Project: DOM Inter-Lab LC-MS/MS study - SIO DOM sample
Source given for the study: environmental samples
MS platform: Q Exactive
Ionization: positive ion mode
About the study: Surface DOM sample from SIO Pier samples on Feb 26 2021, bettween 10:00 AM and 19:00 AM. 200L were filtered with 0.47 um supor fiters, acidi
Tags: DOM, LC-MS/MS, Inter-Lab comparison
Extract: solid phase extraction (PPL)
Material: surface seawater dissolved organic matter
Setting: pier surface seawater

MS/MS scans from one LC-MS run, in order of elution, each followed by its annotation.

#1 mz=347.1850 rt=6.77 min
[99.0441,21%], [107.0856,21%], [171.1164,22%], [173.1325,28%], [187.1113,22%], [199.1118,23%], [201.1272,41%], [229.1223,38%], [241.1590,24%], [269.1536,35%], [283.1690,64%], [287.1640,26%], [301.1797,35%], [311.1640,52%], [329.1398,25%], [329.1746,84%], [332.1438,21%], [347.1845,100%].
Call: The ion is C20H27O5+.
Peaks: 99.0441 C5H7O2+; 107.0856 C8H11+; 171.1164 C13H15+; 173.1325 C13H17+; 187.1113 C13H15O+; 199.1118 C14H15O+; 201.1272 C14H17O+; 229.1223 C15H17O2+; 241.1590 C17H21O+; 269.1536 C18H21O2+; 283.1690 C19H23O2+; 287.1640 C18H23O3+; 301.1797 C19H25O3+; 311.1640 C20H23O3+; 329.1746 C20H25O4+; 347.1845 precursor

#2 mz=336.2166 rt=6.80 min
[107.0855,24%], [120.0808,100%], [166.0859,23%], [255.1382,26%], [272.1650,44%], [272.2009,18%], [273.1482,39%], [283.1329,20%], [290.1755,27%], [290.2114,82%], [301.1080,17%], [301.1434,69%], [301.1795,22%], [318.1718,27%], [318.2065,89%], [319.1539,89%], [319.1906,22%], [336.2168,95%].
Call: The ion is C19H30NO4+.
Peaks: 107.0855 C8H11+; 120.0808 C8H10N+; 166.0859 C9H12NO2+; 255.1382 C17H19O2+; 272.1650 C17H22NO2+; 272.2009 C18H26NO+; 273.1482 C17H21O3+; 290.1755 C17H24NO3+; 290.2114 C18H28NO2+; 301.1795 C19H25O3+; 318.2065 C19H28NO3+; 319.1906 C19H27O4+; 336.2168 precursor

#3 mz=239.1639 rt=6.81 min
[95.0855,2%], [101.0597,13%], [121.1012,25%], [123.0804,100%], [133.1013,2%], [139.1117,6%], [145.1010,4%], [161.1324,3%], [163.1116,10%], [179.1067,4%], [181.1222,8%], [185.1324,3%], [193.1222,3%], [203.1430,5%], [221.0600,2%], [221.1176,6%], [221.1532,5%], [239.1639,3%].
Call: The ion is C14H23O3+.
Peaks: 101.0597 C5H9O2+; 139.1117 C9H15O+; 163.1116 C11H15O+; 181.1222 C11H17O2+; 203.1430 C14H19O+; 221.1532 C14H21O2+; 239.1639 precursor

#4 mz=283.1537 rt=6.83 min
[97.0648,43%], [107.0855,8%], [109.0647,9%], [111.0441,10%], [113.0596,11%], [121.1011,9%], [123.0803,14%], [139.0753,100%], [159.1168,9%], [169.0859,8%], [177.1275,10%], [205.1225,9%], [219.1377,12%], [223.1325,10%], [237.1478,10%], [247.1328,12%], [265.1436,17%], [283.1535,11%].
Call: The ion is C15H23O5+.
Peaks: 97.0648 C6H9O+; 107.0855 C8H11+; 109.0647 C7H9O+; 111.0441 C6H7O2+; 113.0596 C6H9O2+; 139.0753 C8H11O2+; 159.1168 C12H15+; 169.0859 C9H13O3+; 177.1275 C12H17O+; 205.1225 C13H17O2+; 219.1377 C14H19O2+; 223.1325 C13H19O3+; 237.1478 C14H21O3+; 247.1328 C15H19O3+; 265.1436 C15H21O4+; 283.1535 precursor

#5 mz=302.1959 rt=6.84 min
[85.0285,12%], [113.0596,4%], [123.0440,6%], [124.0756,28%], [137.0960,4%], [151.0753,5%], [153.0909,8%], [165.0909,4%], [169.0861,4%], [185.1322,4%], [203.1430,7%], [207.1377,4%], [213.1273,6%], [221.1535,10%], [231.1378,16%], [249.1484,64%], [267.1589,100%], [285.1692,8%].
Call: The ion is C15H28NO5+.
Peaks: 85.0285 C4H5O2+; 113.0596 C6H9O2+; 123.0440 C7H7O2+; 151.0753 C9H11O2+; 153.0909 C9H13O2+; 165.0909 C10H13O2+; 185.1322 C14H17+; 203.1430 C14H19O+; 213.1273 C15H17O+; 221.1535 C14H21O2+; 231.1378 C15H19O2+; 249.1484 C15H21O3+; 267.1589 C15H23O4+; 285.1692 C15H25O5+

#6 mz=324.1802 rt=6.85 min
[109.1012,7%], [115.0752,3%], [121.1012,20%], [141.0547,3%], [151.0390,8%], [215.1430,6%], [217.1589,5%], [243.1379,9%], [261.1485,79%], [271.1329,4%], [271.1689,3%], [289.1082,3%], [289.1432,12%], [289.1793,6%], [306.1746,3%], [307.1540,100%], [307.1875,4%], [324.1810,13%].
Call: Ion C17H26NO5+, likely [M+NH4]+ of C17H22O5; structure open.
Peaks: 109.1012 C8H13+; 151.0390 C8H7O3+; 215.1430 C15H19O+; 217.1589 C15H21O+; 243.1379 C16H19O2+; 261.1485 C16H21O3+; 289.1432 C17H21O4+; 307.1540 C17H23O5+; 324.1810 precursor

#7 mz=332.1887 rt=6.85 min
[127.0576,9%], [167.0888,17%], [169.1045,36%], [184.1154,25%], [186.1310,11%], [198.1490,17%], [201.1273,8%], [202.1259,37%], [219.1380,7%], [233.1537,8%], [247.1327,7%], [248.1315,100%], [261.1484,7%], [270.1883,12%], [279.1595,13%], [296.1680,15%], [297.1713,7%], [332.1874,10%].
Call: Ion C16H30NO4S+, likely [M+H]+ of C16H29NO4S; structure open. Class: Carboxylic acids and derivatives.
Peaks: 127.0576 C7H11S+; 167.0888 C10H15S+; 169.1045 C10H17S+; 184.1154 C10H18NS+; 186.1310 C10H20NS+; 198.1490 C11H20NO2+; 201.1273 C14H17O+; 202.1259 C10H20NOS+; 219.1380 C14H19O2+; 233.1537 C15H21O2+; 248.1315 C11H22NO3S+; 270.1883 C15H28NOS+; 296.1680 C16H26NO2S+; 332.1874 precursor

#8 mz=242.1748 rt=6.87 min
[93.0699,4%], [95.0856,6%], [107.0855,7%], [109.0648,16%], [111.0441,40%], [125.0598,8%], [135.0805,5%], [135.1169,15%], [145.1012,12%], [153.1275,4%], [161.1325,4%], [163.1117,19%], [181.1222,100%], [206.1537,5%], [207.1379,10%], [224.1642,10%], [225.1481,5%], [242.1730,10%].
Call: The ion is C13H24NO3+.
Peaks: 93.0699 C7H9+; 95.0856 C7H11+; 107.0855 C8H11+; 109.0648 C7H9O+; 111.0441 C6H7O2+; 125.0598 C7H9O2+; 135.1169 C10H15+; 145.1012 C11H13+; 153.1275 C10H17O+; 163.1117 C11H15O+; 181.1222 C11H17O2+; 206.1537 C13H20NO+; 207.1379 C13H19O2+; 224.1642 C13H22NO2+; 225.1481 C13H21O3+; 242.1730 precursor

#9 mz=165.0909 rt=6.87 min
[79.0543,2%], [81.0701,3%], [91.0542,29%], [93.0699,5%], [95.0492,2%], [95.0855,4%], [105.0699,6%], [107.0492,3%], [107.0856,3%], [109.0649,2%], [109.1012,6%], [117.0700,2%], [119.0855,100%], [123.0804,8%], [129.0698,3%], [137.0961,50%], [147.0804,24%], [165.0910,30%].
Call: The ion is C10H13O2+.
Peaks: 91.0542 C7H7+; 93.0699 C7H9+; 95.0855 C7H11+; 105.0699 C8H9+; 109.1012 C8H13+; 119.0855 C9H11+; 137.0961 C9H13O+; 147.0804 C10H11O+; 165.0910 precursor

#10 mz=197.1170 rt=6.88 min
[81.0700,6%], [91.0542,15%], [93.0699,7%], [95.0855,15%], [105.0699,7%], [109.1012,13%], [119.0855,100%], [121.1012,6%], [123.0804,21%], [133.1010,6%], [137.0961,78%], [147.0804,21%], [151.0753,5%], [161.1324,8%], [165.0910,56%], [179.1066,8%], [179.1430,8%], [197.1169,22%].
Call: Level 3: related to the [M+H]+ ion of Methyl jasmonate, CCC=CCC1C(=O)CCC1CC(=O)OC, with -C2H4 (-28.0313 Da). Formula C11H16O3, [M+H]+. The scaffold is a hypothesis.
Peaks: 81.0700 C6H9+; 91.0542 C7H7+; 93.0699 C7H9+; 95.0855 C7H11+; 105.0699 C8H9+; 109.1012 C8H13+; 119.0855 C9H11+; 133.1010 C10H13+; 137.0961 C9H13O+; 147.0804 C10H11O+; 151.0753 C9H11O2+; 165.0910 C10H13O2+; 179.1066 C11H15O2+; 197.1169 precursor

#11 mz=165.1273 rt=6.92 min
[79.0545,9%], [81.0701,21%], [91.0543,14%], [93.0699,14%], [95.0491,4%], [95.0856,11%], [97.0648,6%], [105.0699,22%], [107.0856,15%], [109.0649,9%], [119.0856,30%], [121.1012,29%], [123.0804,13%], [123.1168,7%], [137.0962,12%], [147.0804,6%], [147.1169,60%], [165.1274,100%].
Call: The ion is C11H17O+. Class: Organooxygen compounds.
Peaks: 79.0545 C6H7+; 81.0701 C6H9+; 91.0543 C7H7+; 93.0699 C7H9+; 95.0491 C6H7O+; 95.0856 C7H11+; 97.0648 C6H9O+; 105.0699 C8H9+; 107.0856 C8H11+; 109.0649 C7H9O+; 119.0856 C9H11+; 123.1168 C9H15+; 137.0962 C9H13O+; 147.1169 C11H15+; 165.1274 precursor

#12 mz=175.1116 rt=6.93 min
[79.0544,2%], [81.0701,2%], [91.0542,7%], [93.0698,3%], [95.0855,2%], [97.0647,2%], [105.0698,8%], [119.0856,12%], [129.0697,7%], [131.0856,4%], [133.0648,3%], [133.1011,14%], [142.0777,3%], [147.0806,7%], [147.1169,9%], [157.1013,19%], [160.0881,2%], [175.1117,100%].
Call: The ion is C12H15O+. Possibly formed in the source.
Peaks: 79.0544 C6H7+; 81.0701 C6H9+; 91.0542 C7H7+; 93.0698 C7H9+; 95.0855 C7H11+; 97.0647 C6H9O+; 105.0698 C8H9+; 119.0856 C9H11+; 129.0697 C10H9+; 131.0856 C10H11+; 133.0648 C9H9O+; 133.1011 C10H13+; 142.0777 C11H10+•; 147.0806 C10H11O+; 147.1169 C11H15+; 157.1013 C12H13+; 175.1117 precursor

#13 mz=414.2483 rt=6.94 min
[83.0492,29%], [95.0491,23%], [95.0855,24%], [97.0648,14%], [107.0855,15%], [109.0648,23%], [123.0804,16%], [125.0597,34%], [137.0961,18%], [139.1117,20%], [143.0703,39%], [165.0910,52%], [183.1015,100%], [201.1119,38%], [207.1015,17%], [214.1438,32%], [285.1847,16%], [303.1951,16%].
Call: The ion is C21H36NO7+.
Peaks: 83.0492 C5H7O+; 95.0491 C6H7O+; 95.0855 C7H11+; 97.0648 C6H9O+; 107.0855 C8H11+; 109.0648 C7H9O+; 125.0597 C7H9O2+; 137.0961 C9H13O+; 139.1117 C9H15O+; 143.0703 C7H11O3+; 165.0910 C10H13O2+; 183.1015 C10H15O3+; 201.1119 C10H17O4+; 207.1015 C12H15O3+; 214.1438 C11H20NO3+; 285.1847 C19H25O2+; 303.1951 C19H27O3+

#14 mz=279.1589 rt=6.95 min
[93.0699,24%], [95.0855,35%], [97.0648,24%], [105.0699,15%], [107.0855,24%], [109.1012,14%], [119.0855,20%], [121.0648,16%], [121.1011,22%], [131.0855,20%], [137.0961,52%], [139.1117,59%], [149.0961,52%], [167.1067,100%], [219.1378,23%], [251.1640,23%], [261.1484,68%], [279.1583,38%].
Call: The ion is C16H23O4+.
Peaks: 93.0699 C7H9+; 95.0855 C7H11+; 97.0648 C6H9O+; 105.0699 C8H9+; 107.0855 C8H11+; 109.1012 C8H13+; 119.0855 C9H11+; 121.0648 C8H9O+; 131.0855 C10H11+; 137.0961 C9H13O+; 139.1117 C9H15O+; 149.0961 C10H13O+; 167.1067 C10H15O2+; 219.1378 C14H19O2+; 251.1640 C15H23O3+; 261.1484 C16H21O3+; 279.1583 precursor

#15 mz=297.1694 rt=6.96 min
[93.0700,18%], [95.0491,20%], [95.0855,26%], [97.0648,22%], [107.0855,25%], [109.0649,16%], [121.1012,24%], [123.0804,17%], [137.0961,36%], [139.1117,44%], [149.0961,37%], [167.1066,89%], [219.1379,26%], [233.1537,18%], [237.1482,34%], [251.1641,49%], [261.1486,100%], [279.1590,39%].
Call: The ion is C16H25O5+.
Peaks: 93.0700 C7H9+; 95.0491 C6H7O+; 95.0855 C7H11+; 97.0648 C6H9O+; 107.0855 C8H11+; 109.0649 C7H9O+; 137.0961 C9H13O+; 139.1117 C9H15O+; 149.0961 C10H13O+; 167.1066 C10H15O2+; 219.1379 C14H19O2+; 233.1537 C15H21O2+; 237.1482 C14H21O3+; 251.1641 C15H23O3+; 261.1486 C16H21O3+; 279.1590 C16H23O4+

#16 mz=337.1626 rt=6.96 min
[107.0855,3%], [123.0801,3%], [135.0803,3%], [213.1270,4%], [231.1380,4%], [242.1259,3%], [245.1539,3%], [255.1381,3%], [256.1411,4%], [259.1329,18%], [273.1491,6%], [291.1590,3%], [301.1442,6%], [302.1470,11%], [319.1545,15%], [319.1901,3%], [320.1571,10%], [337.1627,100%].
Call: Ion C18H25O6+, likely [M+H]+ of C18H24O6; structure open.
Peaks: 107.0855 C8H11+; 135.0803 C9H11O+; 213.1270 C15H17O+; 231.1380 C15H19O2+; 245.1539 C16H21O2+; 255.1381 C17H19O2+; 259.1329 C16H19O3+; 273.1491 C17H21O3+; 291.1590 C17H23O4+; 301.1442 C18H21O4+; 319.1545 C18H23O5+; 337.1627 precursor

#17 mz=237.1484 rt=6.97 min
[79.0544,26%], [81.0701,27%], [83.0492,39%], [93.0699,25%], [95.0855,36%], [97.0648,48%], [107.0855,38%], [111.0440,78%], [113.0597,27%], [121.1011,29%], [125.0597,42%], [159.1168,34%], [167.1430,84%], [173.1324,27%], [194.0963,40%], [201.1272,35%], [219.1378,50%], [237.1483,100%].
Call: The ion is C14H21O3+.
Peaks: 79.0544 C6H7+; 81.0701 C6H9+; 83.0492 C5H7O+; 93.0699 C7H9+; 95.0855 C7H11+; 97.0648 C6H9O+; 107.0855 C8H11+; 111.0440 C6H7O2+; 113.0597 C6H9O2+; 125.0597 C7H9O2+; 159.1168 C12H15+; 167.1430 C11H19O+; 173.1324 C13H17+; 201.1272 C14H17O+; 219.1378 C14H19O2+; 237.1483 precursor

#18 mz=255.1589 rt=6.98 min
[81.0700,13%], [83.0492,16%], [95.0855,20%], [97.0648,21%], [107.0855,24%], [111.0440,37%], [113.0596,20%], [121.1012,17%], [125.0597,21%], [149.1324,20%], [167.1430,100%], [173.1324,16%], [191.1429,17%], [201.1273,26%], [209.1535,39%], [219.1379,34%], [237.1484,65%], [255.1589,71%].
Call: The ion is C14H23O4+.
Peaks: 81.0700 C6H9+; 83.0492 C5H7O+; 95.0855 C7H11+; 97.0648 C6H9O+; 107.0855 C8H11+; 111.0440 C6H7O2+; 113.0596 C6H9O2+; 125.0597 C7H9O2+; 149.1324 C11H17+; 167.1430 C11H19O+; 173.1324 C13H17+; 191.1429 C13H19O+; 201.1273 C14H17O+; 209.1535 C13H21O2+; 219.1379 C14H19O2+; 237.1484 C14H21O3+; 255.1589 precursor

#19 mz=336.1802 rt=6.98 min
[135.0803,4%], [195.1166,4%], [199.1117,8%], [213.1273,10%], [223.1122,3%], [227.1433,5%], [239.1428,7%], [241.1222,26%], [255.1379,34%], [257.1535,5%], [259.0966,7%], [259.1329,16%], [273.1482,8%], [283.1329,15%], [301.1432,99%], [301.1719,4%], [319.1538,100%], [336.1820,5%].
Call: The ion is C18H26NO5+.
Peaks: 135.0803 C9H11O+; 199.1117 C14H15O+; 213.1273 C15H17O+; 227.1433 C16H19O+; 239.1428 C17H19O+; 241.1222 C16H17O2+; 255.1379 C17H19O2+; 257.1535 C17H21O2+; 259.0966 C15H15O4+; 259.1329 C16H19O3+; 273.1482 C17H21O3+; 283.1329 C18H19O3+; 301.1432 C18H21O4+; 319.1538 C18H23O5+; 336.1820 precursor

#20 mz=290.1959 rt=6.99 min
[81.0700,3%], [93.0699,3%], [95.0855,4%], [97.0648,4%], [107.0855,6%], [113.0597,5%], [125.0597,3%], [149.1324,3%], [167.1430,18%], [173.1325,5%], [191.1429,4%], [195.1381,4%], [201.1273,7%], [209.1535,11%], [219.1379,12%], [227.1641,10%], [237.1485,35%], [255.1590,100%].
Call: Ion C14H28NO5+, likely [M+NH4]+ of C14H24O5; structure open.
Peaks: 95.0855 C7H11+; 107.0855 C8H11+; 113.0597 C6H9O2+; 167.1430 C11H19O+; 173.1325 C13H17+; 191.1429 C13H19O+; 195.1381 C12H19O2+; 201.1273 C14H17O+; 209.1535 C13H21O2+; 219.1379 C14H19O2+; 227.1641 C13H23O3+; 237.1485 C14H21O3+; 255.1590 C14H23O4+
Ranked candidates for C14H24O5 [M+NH4]+: 0.12 3-oxotetradecanedioic acid, O=C(O)CCCCCCCCCCC(=O)CC(=O)O; 0.05 O=C(O)CCCCCCCCCC(=O)CCC(=O)O (in silico); 0.83 other

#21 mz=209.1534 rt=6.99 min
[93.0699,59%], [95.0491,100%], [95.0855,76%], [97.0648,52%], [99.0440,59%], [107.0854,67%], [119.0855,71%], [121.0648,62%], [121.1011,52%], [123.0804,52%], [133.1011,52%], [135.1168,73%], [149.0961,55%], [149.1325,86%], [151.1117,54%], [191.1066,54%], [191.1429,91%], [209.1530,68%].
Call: The ion is C13H21O2+. Co-elutes with 18, which gives this ion as a fragment: possibly formed in the source.
Peaks: 93.0699 C7H9+; 95.0491 C6H7O+; 95.0855 C7H11+; 97.0648 C6H9O+; 99.0440 C5H7O2+; 107.0854 C8H11+; 119.0855 C9H11+; 121.0648 C8H9O+; 133.1011 C10H13+; 135.1168 C10H15+; 149.0961 C10H13O+; 149.1325 C11H17+; 151.1117 C10H15O+; 191.1429 C13H19O+; 209.1530 precursor

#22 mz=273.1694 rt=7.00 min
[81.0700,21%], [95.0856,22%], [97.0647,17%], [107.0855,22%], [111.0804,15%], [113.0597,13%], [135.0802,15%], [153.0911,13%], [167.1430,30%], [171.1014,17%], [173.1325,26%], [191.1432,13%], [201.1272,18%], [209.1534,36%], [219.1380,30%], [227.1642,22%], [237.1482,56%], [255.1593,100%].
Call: Ion C14H25O5+, likely [M+H]+ of C14H24O5; structure open.
Peaks: 81.0700 C6H9+; 95.0856 C7H11+; 97.0647 C6H9O+; 107.0855 C8H11+; 111.0804 C7H11O+; 113.0597 C6H9O2+; 135.0802 C9H11O+; 153.0911 C9H13O2+; 167.1430 C11H19O+; 171.1014 C9H15O3+; 173.1325 C13H17+; 191.1432 C13H19O+; 201.1272 C14H17O+; 209.1534 C13H21O2+; 219.1380 C14H19O2+; 227.1642 C13H23O3+; 237.1482 C14H21O3+; 255.1593 C14H23O4+
Ranked candidates for C14H24O5 [M+H]+: 0.20 3-oxotetradecanedioic acid, O=C(O)CCCCCCCCCCC(=O)CC(=O)O; 0.80 other

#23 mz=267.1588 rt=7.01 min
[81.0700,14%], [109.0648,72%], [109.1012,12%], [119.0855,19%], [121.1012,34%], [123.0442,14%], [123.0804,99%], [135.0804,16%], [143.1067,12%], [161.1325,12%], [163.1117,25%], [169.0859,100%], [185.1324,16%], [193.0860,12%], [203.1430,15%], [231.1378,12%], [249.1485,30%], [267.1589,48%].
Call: The ion is C15H23O4+.
Peaks: 81.0700 C6H9+; 109.0648 C7H9O+; 109.1012 C8H13+; 119.0855 C9H11+; 123.0442 C7H7O2+; 135.0804 C9H11O+; 143.1067 C8H15O2+; 161.1325 C12H17+; 163.1117 C11H15O+; 169.0859 C9H13O3+; 185.1324 C14H17+; 193.0860 C11H13O3+; 203.1430 C14H19O+; 231.1378 C15H19O2+; 249.1485 C15H21O3+; 267.1589 precursor

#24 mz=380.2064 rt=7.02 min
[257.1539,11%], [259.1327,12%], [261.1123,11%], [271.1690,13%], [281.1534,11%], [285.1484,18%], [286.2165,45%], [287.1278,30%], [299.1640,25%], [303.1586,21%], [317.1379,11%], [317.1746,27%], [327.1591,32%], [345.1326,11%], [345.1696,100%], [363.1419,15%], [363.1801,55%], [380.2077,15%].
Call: The ion is C20H30NO6+.
Peaks: 257.1539 C17H21O2+; 259.1327 C16H19O3+; 261.1123 C15H17O4+; 271.1690 C18H23O2+; 281.1534 C19H21O2+; 285.1484 C18H21O3+; 287.1278 C17H19O4+; 299.1640 C19H23O3+; 303.1586 C18H23O4+; 317.1379 C18H21O5+; 317.1746 C19H25O4+; 327.1591 C20H23O4+; 345.1696 C20H25O5+; 363.1801 C20H27O6+; 380.2077 precursor

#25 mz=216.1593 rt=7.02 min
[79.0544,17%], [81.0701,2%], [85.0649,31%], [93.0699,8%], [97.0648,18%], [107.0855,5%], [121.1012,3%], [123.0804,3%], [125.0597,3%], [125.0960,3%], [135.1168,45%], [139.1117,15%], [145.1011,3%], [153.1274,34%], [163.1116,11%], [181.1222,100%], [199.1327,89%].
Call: Level 3: related to the [M+NH4]+ ion of gamma-Octanolactone, CCCCC1CCC(=O)O1, with +C3H4O (+56.0262 Da). Likely C11H18O3, observed as [M+NH4]+. The link is tentative.
Peaks: 79.0544 C6H7+; 81.0701 C6H9+; 85.0649 C5H9O+; 107.0855 C8H11+; 125.0960 C8H13O+; 139.1117 C9H15O+; 153.1274 C10H17O+; 163.1116 C11H15O+; 181.1222 C11H17O2+; 199.1327 C11H19O3+

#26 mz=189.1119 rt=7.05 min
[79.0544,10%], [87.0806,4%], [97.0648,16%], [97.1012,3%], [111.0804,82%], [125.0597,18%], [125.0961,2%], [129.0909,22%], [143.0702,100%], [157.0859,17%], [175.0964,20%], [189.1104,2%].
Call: Ion C9H17O4+, likely [M+H]+ of C9H16O4; structure open.
Peaks: 79.0544 C6H7+; 87.0806 C5H11O+; 97.0648 C6H9O+; 111.0804 C7H11O+; 125.0597 C7H9O2+; 129.0909 C7H13O2+; 143.0702 C7H11O3+; 157.0859 C8H13O3+; 175.0964 C8H15O4+; 189.1104 precursor

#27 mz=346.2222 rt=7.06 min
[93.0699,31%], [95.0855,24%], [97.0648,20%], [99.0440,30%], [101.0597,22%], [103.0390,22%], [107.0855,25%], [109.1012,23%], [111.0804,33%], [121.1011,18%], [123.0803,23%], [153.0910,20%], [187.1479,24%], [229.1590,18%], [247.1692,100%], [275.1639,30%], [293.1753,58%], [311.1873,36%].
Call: Ion C17H32NO6+, likely [M+NH4]+ of C17H28O6; structure open.
Peaks: 93.0699 C7H9+; 95.0855 C7H11+; 97.0648 C6H9O+; 99.0440 C5H7O2+; 101.0597 C5H9O2+; 103.0390 C4H7O3+; 107.0855 C8H11+; 109.1012 C8H13+; 111.0804 C7H11O+; 153.0910 C9H13O2+; 187.1479 C14H19+; 229.1590 C16H21O+; 247.1692 C16H23O2+; 275.1639 C17H23O3+; 293.1753 C17H25O4+

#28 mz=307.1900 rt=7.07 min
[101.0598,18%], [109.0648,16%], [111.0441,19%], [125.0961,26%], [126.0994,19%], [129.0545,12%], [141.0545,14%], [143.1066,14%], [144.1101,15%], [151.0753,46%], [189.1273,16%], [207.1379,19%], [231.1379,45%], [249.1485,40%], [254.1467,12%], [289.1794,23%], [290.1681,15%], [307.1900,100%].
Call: The ion is C18H27O4+.
Peaks: 101.0598 C5H9O2+; 109.0648 C7H9O+; 111.0441 C6H7O2+; 125.0961 C8H13O+; 129.0545 C6H9O3+; 141.0545 C7H9O3+; 143.1066 C8H15O2+; 151.0753 C9H11O2+; 189.1273 C13H17O+; 207.1379 C13H19O2+; 231.1379 C15H19O2+; 249.1485 C15H21O3+; 289.1794 C18H25O3+; 307.1900 precursor

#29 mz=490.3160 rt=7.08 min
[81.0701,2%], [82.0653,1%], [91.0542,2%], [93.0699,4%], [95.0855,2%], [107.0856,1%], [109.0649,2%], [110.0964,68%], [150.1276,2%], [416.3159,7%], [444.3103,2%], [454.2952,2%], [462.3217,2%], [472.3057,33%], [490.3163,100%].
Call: The ion is C28H44NO6+.
Peaks: 93.0699 C7H9+; 110.0964 C7H12N+; 416.3159 C26H42NO3+; 472.3057 C28H42NO5+; 490.3163 precursor
